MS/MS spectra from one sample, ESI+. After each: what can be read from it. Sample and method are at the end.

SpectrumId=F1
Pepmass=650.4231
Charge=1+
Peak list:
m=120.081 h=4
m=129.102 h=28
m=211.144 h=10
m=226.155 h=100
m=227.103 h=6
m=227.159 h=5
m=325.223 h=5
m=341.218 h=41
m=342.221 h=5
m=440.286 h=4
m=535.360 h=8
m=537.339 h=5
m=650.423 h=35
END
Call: C32H56N7O7+; most likely C32H55N7O7 as [M+H]+. No structure assigned. Class: Polypeptides. It comes off at 142 s.
Annotated peaks: 120.081 C8H10N+; 129.102 C6H13N2O+; 211.144 C11H19N2O2+; 226.155 C11H20N3O2+; 227.103 C10H15N2O4+; 341.218 C16H29N4O4+; 440.286 C21H38N5O5+; 535.360 C27H47N6O5+; 537.339 C26H45N6O6+; 650.423 C32H56N7O7+ precursor

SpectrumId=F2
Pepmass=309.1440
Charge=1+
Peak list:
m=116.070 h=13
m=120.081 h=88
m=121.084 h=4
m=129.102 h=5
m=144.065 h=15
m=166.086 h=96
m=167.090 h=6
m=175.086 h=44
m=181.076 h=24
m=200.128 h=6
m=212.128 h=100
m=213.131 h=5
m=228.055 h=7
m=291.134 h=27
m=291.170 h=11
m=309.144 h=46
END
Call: Ion formula C15H21N2O5+; adduct and structure open. Class: Carboxylic acids and derivatives. It comes off at 143 s.
Annotated peaks: 116.070 C5H10NO2+; 120.081 C8H10N+; 129.102 C6H13N2O+; 144.065 C6H10NO3+; 166.086 C9H12NO2+; 175.086 C10H11N2O+; 181.076 C12H9N2+; 200.128 C10H18NO3+; 212.128 C11H18NO3+ (C4H3NO2 lost); 291.134 C15H19N2O4+ (H2O lost); 309.144 C15H21N2O5+ precursor

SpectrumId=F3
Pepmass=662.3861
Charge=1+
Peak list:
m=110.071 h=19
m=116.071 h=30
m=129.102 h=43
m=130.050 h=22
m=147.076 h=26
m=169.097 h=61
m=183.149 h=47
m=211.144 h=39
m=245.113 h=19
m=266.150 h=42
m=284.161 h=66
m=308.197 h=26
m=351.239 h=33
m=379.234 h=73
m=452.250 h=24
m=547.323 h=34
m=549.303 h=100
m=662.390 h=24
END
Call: C32H52N7O8+; most likely C32H51N7O8 as [M+H]+. No structure assigned. It comes off at 142 s.
Annotated peaks: 110.071 C5H8N3+; 116.071 C5H10NO2+; 129.102 C6H13N2O+; 130.050 C5H8NO3+; 147.076 C5H11N2O3+; 169.097 C8H13N2O2+; 183.149 C10H19N2O+; 211.144 C11H19N2O2+; 266.150 C13H20N3O3+; 308.197 C16H26N3O3+; 452.250 C21H34N5O6+; 547.323 C27H43N6O6+; 549.303 C26H41N6O7+; 662.390 C32H52N7O8+ precursor

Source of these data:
Sample origin: Streptomyces sp.
Instrument: Q Exactive
Medium: ISP-2 agar
Material: culture extract
Time: 14 days
Method: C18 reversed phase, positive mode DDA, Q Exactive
Extract: methanol
Project: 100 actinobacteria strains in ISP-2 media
